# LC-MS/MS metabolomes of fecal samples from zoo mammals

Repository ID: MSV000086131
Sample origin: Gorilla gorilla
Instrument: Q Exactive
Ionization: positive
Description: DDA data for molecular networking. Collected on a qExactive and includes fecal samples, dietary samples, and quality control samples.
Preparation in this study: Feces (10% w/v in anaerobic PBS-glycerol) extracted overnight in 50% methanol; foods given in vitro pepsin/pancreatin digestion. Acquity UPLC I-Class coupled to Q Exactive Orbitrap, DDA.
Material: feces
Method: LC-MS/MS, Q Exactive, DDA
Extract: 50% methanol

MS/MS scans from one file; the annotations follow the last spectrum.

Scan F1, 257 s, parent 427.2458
175.0752 70 C11H11O2+
177.0908 47 C11H13O2+
189.0905 33 C12H13O2+
265.1581 45 C19H21O+
289.1588 30
307.1689 82 C21H23O2+
321.1841 40 C22H25O2+
325.1797 47 C21H25O3+
349.1786 62 C23H25O3+ (C3H10O2 lost)
349.2165 50 C24H29O2+ (C2H6O3 lost)
363.2318 73 C25H31O2+ (CH2O2 + H2O lost)
367.1888 54
367.2274 73 C24H31O3+ (C2H4O2 lost)
373.2160 30 C26H29O2+ (3 H2O lost)
381.2423 64 C25H33O3+ (CH2O2 lost)
391.2264 70 C26H31O3+ (2 H2O lost)
409.2369 100 C26H33O4+ (H2O lost)
427.2478 61 C26H35O5+ (precursor)
Scan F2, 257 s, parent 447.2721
99.0441 37 C5H7O2+
133.1012 53 C10H13+
187.1481 48 C14H19+
227.1429 34 C16H19O+
233.1531 40 C15H21O2+
235.1692 35 C15H23O2+
241.1583 38 C17H21O+
245.1535 40 C16H21O2+
247.1692 49 C16H23O2+
295.1699 41
309.1848 67
351.2320 89 C24H31O2+ (C2H8O4 lost)
365.2470 58 C25H33O2+ (CH6O4 lost)
369.2428 68 C24H33O3+ (C2H6O3 lost)
383.2582 65 C25H35O3+ (CH2O2 + H2O lost)
387.2526 97 C24H35O4+ (C2H4O2 lost)
393.2416 83 C26H33O3+ (3 H2O lost)
411.2525 100 C26H35O4+ (2 H2O lost)
Scan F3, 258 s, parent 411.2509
99.0440 17 C5H7O2+
173.0961 28 C12H13O+
177.0912 16 C11H13O2+
187.1119 18 C13H15O+
191.1066 16 C12H15O2+
215.1429 36 C15H19O+
291.1740 29 C21H23O+
309.1844 31 C21H25O2+
323.2006 19 C22H27O2+ (C4H8O2 lost)
333.1843 21 C23H25O2+ (C3H10O2 lost)
333.2218 18 C24H29O+ (C2H6O3 lost)
347.2362 23 C25H31O+ (CH2O2 + H2O lost)
351.1946 38 C23H27O3+ (C3H8O lost)
351.2328 39 C24H31O2+ (C2H4O2 lost)
365.2473 43 C25H33O2+ (CH2O2 lost)
375.2318 30 C26H31O2+ (2 H2O lost)
393.2421 76 C26H33O3+ (H2O lost)
411.2521 100 C26H35O4+ (precursor)
Scan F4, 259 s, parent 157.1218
55.0546 7 C4H7+
56.9651 5
58.0654 4
69.0700 100 C5H9+ (C4H8O2 lost)
81.0698 4 C6H9+ (C3H8O2 lost)
83.0854 3
87.0917 3
95.0855 3
97.0648 5 C6H9O+ (C3H8O lost)
97.1012 2
111.1168 29 C8H15+ (CH2O2 lost)
115.0865 97
115.9639 7
116.0900 13
121.1012 5 C9H13+ (2 H2O lost)
125.0024 3
139.1116 16 C9H15O+ (H2O lost)
157.1223 2 C9H17O2+ (precursor)
Scan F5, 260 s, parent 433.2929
83.0855 17 C6H11+
85.0648 100 C5H9O+
95.0856 19 C7H11+
97.1010 15 C7H13+
99.0803 34 C6H11O+
107.0854 14 C8H11+
109.1012 14 C8H13+
121.1011 17 C9H13+
125.0961 44 C8H13O+
147.1168 14 C11H15+
187.1478 15 C14H19+
199.1481 14 C15H19+
227.1797 14 C17H23+
233.1533 19 C15H21O2+
281.1900 14
355.2632 18 C24H35O2+ (C2H6O3 lost)
373.2737 20 C24H37O3+ (C2H4O2 lost)
397.2724 19 C26H37O3+ (2 H2O lost)
Scan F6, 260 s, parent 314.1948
62.0603 3
71.0856 7 C5H11+
86.0600 22 C4H8NO+
98.0964 3
99.0802 5 C6H11O+
109.0648 3
116.1069 8 C6H14NO+
137.0606 5 C8H9O2+
142.1226 3
143.1068 16 C8H15O2+
152.1071 3
170.1175 4
180.1020 3
198.1124 100 C10H16NO3+
216.1229 63 C10H18NO4+ (C6H10O lost)
217.0495 5
296.1859 4 C16H26NO4+ (H2O lost)
314.1960 3 C16H28NO5+ (precursor)
Scan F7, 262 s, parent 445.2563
137.0960 26 C9H13O+
239.1425 26 C17H19O+
243.1376 100 C16H19O2+
257.1530 33 C17H21O2+
303.1584 85 C18H23O4+
307.2052 44 C22H27O+
321.2200 28
325.2151 60 C22H29O2+
339.2311 48 C23H31O2+
349.2156 75 C24H29O2+ (C2H8O4 lost)
363.2308 28 C25H31O2+ (CH6O4 lost)
367.2263 72 C24H31O3+ (C2H6O3 lost)
381.2419 33 C25H33O3+ (CH2O2 + H2O lost)
385.2369 94 C24H33O4+ (C2H4O2 lost)
391.2260 26 C26H31O3+ (3 H2O lost)
409.2363 55 C26H33O4+ (2 H2O lost)
427.2473 32 C26H35O5+ (H2O lost)
445.2580 25 C26H37O6+ (precursor)
Scan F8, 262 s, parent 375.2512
95.0854 30 C7H11+
135.1166 25 C10H15+
145.1011 29 C11H13+
159.1167 28 C12H15+
161.1323 53 C12H17+
173.1323 47 C13H17+
187.1479 44 C14H19+
227.1427 49 C16H19O+
233.1533 59 C15H21O2+
241.1583 41 C17H21O+
245.1533 54 C16H21O2+
255.1741 29 C18H23O+
259.1689 32 C17H23O2+
273.1844 28 C18H25O2+
297.2209 58 C21H29O+ (C2H6O3 lost)
315.2312 100 C21H31O2+ (C2H4O2 lost)
339.2312 26 C23H31O2+ (2 H2O lost)
375.2526 33 C23H35O4+ (precursor)
Scan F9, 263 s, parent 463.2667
95.0854 24 C7H11+
121.1012 17 C9H13+
165.0911 25 C10H13O2+
243.1377 27 C16H19O2+
307.2052 22
321.2207 17 C23H29O+
325.2160 29 C22H29O2+
339.2318 38 C23H31O2+
349.2162 35 C24H29O2+
363.2324 25 C25H31O2+
367.2269 53 C24H31O3+ (C2H8O4 lost)
381.2426 21 C25H33O3+ (CH6O4 lost)
385.2370 100 C24H33O4+ (C2H6O3 lost)
391.2259 20 C26H31O3+ (H8O4 lost)
403.2467 35 C24H35O5+ (C2H4O2 lost)
409.2363 33 C26H33O4+ (3 H2O lost)
427.2476 29 C26H35O5+ (2 H2O lost)
445.2582 20 C26H37O6+ (H2O lost)
Scan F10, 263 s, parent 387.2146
95.0858 14 C7H11+
171.1168 15 C13H15+
181.1012 14 C14H13+
185.0958 15 C13H13O+
199.1116 13 C14H15O+
257.0811 44 C15H13O4+
263.1790 26 C20H23+
267.1738 26 C19H23O+
281.1898 30 C20H25O+
291.1746 43 C21H23O+ (C2H8O4 lost)
305.1897 35 C22H25O+ (CH6O4 lost)
309.1845 100 C21H25O2+ (C2H6O3 lost)
323.2000 63 C22H27O2+ (CH2O2 + H2O lost)
327.1963 80 C21H27O3+ (C2H4O2 lost)
333.1843 31 C23H25O2+ (3 H2O lost)
341.2115 49 C22H29O3+ (CH2O2 lost)
351.1958 68 C23H27O3+ (2 H2O lost)
369.2066 81 C23H29O4+ (H2O lost)
Scan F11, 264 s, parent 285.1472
81.0700 3
95.0855 1
121.0646 2
123.0440 6 C7H7O2+
133.0647 10 C9H9O+
149.0122 1
149.0597 100 C9H9O2+
149.0960 37 C10H13O+
175.1117 68 C12H15O+
221.0431 1
285.1493 1 C18H21O3+ (precursor)
Scan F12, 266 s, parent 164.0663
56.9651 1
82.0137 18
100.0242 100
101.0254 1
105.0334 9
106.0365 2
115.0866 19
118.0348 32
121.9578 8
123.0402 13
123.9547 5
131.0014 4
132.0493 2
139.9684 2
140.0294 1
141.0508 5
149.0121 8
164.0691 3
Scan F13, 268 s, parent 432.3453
58.0634 3
69.0700 3
69.0845 3
81.0701 3
95.0857 4
112.0758 4
138.9715 3
152.9175 3
163.1121 3
253.0804 4
273.2220 16 C19H29O+
306.2748 3
337.1100 3
414.3360 100 C27H44NO2+ (H2O lost)
432.3459 12 C27H46NO3+ (precursor)
Scan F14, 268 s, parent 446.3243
100.0755 1
128.0703 1
136.0617 19
156.1018 2
161.1324 4
253.1947 1
271.2053 31 C19H27O+
381.2777 8 C26H37O2+ (CH7NO2 lost)
399.2891 1
410.3037 2
428.3154 100 C27H42NO3+ (H2O lost)
446.3269 10 C27H44NO4+ (precursor)
Scan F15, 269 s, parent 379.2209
69.0700 2
74.0600 19 C3H8NO+
81.0701 2
86.0964 69 C5H12N+
95.0853 1
98.0600 14 C5H8NO+
99.0439 3
105.0698 1
109.1011 2
115.1420 1
116.0706 22 C5H10NO2+
134.0811 100 C5H12NO3+
200.9337 1
218.1540 33 C14H20NO+
221.1149 1
241.0469 1
377.1451 1
379.2155 3
Scan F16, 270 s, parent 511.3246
81.0697 16 C6H9+
95.0856 28 C7H11+
97.0649 20 C6H9O+
99.0439 16 C5H7O2+
99.0803 100 C6H11O+
109.1011 28 C8H13+
113.0960 15 C7H13O+
115.0754 20 C6H11O2+
121.1012 20 C9H13+
133.1013 18 C10H13+
135.1163 18 C10H15+
145.1009 17 C11H13+
159.1173 17 C12H15+
205.1225 17 C13H17O2+
261.1482 16 C16H21O3+
403.2637 23
421.2726 55 C28H37O3+ (H10O5 lost)
439.2820 36
Scan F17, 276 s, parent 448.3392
133.0646 5 C9H9O+
136.0617 8
156.1019 1
161.1325 1
171.0806 1
255.2108 7 C19H27+
273.2211 22 C19H29O+
383.2935 6 C26H39O2+ (CH7NO2 lost)
430.3311 100 C27H44NO3+ (H2O lost)
Scan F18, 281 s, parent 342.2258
71.0855 5 C5H11+
86.0600 16 C4H8NO+
98.0964 6 C6H12N+
99.0805 3
111.0440 1
116.1070 14 C6H14NO+
119.0857 2
142.0866 4
142.1227 3
143.1068 9 C8H15O2+
164.1069 1
173.0810 3
182.1535 3
208.1333 6 C12H18NO2+
214.1801 14 C12H24NO2+
226.1435 43 C12H20NO3+
244.1541 100 C12H22NO4+ (C6H10O lost)
324.2160 1
Scan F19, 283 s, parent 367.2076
59.0495 1 C3H7O+
95.0859 1 C7H11+
117.8406 1
167.0677 1 C7H12NaO3+
195.0992 11 C9H16NaO3+
203.8305 1
205.1209 1
221.1146 2 C11H18NaO3+
237.1102 1 C11H18NaO4+
279.1555 1
309.1668 17 C15H26NaO5+ (C3H6O lost)
327.0793 3
349.1985 9 C18H30NaO5+ (H2O lost)
367.2090 100 C18H32NaO6+ (precursor)
Scan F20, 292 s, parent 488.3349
62.0603 10 C2H8NO+
69.0701 1
95.0854 1
112.0756 2
121.1010 1
125.0961 1
147.1168 1
181.1231 1
265.1581 2
267.2129 1
283.1697 2
295.2058 1
409.2724 2
427.2857 4
442.3304 1
452.3172 5 C29H42NO3+ (2 H2O lost)
470.3262 100 C29H44NO4+ (H2O lost)
488.3374 68 C29H46NO5+ (precursor)

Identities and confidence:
F1 (427.2458): The ion is C26H35O5+.
F2 (447.2721): The ion is C26H39O6+.
F3 (411.2509): The ion is C26H35O4+.
F4 (157.1218): Ion C9H17O2+, likely [M+H]+ of C9H16O2; structure open.
F5 (433.2929): The ion is C26H41O5+.
F6 (314.1948): The ion is C16H28NO5+.
F7 (445.2563): The ion is C26H37O6+.
F8 (375.2512): The ion is C23H35O4+.
F9 (463.2667): The ion is C26H39O7+.
F10 (387.2146): The ion is C23H31O5+.
F11 (285.1472): The ion is C18H21O3+.
F12 (164.0663): Unassigned.
F13 (432.3453): The ion is C27H46NO3+.
F14 (446.3243): The ion is C27H44NO4+. Class: Steroids and steroid derivatives.
F15 (379.2209): Ion C20H31N2O5+, likely [M+H]+ of C20H30N2O5; structure open.
F16 (511.3246): Ion C28H47O8+, likely [M+H]+ of C28H46O8; structure open.
F17 (448.3392): The ion is C27H46NO4+.
F18 (342.2258): Ion formula probably C18H32NO5+.
F19 (367.2076): The ion is C18H32NaO6+.
F20 (488.3349): The ion is C29H46NO5+.
